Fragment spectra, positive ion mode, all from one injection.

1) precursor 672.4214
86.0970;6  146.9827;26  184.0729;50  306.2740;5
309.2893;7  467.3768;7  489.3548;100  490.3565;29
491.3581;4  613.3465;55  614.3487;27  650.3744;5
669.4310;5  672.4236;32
[M+Na]+ of PC 25:1;O, C33H64NO9P. Eluted at 8.1 min.
Assigned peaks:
86.0970: C5H12N+
146.9827: C2H5NaO4P+
489.3548: C28H50NaO5+
613.3465: C30H55NaO9P+
672.4236: precursor

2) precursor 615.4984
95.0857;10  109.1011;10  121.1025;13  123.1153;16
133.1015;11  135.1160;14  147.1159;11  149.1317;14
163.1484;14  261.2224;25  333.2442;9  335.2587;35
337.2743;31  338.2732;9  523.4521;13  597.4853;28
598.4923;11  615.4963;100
Tentative composition C39H67O5+. Eluted at 9.9 min.
Assigned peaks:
95.0857: C7H11+
109.1011: C8H13+
133.1015: C10H13+
135.1160: C10H15+
149.1317: C11H17+
163.1484: C12H19+
261.2224: C18H29O+
335.2587: C21H35O3+
337.2743: C21H37O3+
523.4521: C36H59O2+
615.4963: precursor

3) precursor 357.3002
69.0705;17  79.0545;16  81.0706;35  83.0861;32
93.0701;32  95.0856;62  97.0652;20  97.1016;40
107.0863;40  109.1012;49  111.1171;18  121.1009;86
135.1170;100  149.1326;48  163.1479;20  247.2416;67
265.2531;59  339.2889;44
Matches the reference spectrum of MG 18:1: C21H40O4, ion [M+H]+. (monoacylglycerol). Eluted at 8.7 min.
Assigned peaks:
81.0706: C6H9+
83.0861: C6H11+
93.0701: C7H9+
95.0856: C7H11+
97.0652: C6H9O+
97.1016: C7H13+
107.0863: C8H11+
109.1012: C8H13+
111.1171: C8H15+
121.1009: C9H13+
135.1170: C10H15+
149.1326: C11H17+
163.1479: C12H19+
247.2416: C18H31+
265.2531: C18H33O+
339.2889: C21H39O3+

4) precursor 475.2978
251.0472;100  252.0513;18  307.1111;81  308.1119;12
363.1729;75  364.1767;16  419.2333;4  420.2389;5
Ion C28H44O4P+, likely [M+H]+ of C28H43O4P; structure open. Class: Organic phosphoric acids and derivatives. Eluted at 8.5 min.
Candidates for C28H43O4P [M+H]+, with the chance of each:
bis(2,4-ditert-butylphenyl) hydrogen phosphate, CC(C)(C)c1ccc(OP(=O)(O)Oc2ccc(C(C)(C)C)cc2C(C)(C)C)c(C(C)(C)C)c1 30%
bis(2,6-ditert-butylphenyl) hydrogen phosphate, CC(C)(C)c1cccc(C(C)(C)C)c1OP(=O)(O)Oc1c(C(C)(C)C)cccc1C(C)(C)C 7%
CC(C)(C)CC(C)(C)c1ccc(OP(=O)(O)Oc2ccc(C(C)(C)CC(C)(C)C)cc2)cc1 4%
bis(3,5-ditert-butylphenyl) hydrogen phosphate, CC(C)(C)c1cc(OP(=O)(O)Oc2cc(C(C)(C)C)cc(C(C)(C)C)c2)cc(C(C)(C)C)c1 3%
not listed 56%
Assigned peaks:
251.0472: C12H12O4P+
363.1729: C20H28O4P+
419.2333: C24H36O4P+

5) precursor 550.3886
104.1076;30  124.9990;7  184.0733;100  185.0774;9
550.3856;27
LPC 20:1, C28H56NO7P, [M+H]+; lysophosphatidylcholine by its class-specific fragments. Eluted at 7.8 min.
Assigned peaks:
104.1076: C5H14NO+
124.9990: C2H6O4P+
184.0733: C5H15NO4P+
550.3856: precursor

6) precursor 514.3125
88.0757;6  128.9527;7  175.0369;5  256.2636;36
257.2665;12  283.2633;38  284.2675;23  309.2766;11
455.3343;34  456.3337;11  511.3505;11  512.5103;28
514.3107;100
Unassigned. Eluted at 8.8 min.

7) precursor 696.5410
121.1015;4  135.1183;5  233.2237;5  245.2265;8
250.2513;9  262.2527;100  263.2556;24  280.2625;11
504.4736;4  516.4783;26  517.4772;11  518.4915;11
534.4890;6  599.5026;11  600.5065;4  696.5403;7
Ion C40H74NO8+, likely [M+H]+ of C40H73NO8; structure open. Class: Sphingolipids. Eluted at 10.0 min.
Assigned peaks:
121.1015: C9H13+
245.2265: C18H29+
262.2527: C18H32N+
516.4783: C34H62NO2+
517.4772: C38H61+
534.4890: C34H64NO3+
599.5026: C39H67O4+
696.5403: precursor

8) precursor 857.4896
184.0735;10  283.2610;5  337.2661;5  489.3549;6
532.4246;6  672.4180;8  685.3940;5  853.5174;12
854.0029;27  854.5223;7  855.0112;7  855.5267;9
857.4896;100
No confident match or formula. Eluted at 8.1 min.

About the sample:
Source given for the study: food metagenome
Acquired on: maXis
Preparation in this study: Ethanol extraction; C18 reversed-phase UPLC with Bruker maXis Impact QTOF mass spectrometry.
Material: food
Method: C18 RP-UPLC, Bruker maXis Impact QTOF
Extract: ethanol
Dataset: ONR - Human Diet - QTOF
Tags: food
Repository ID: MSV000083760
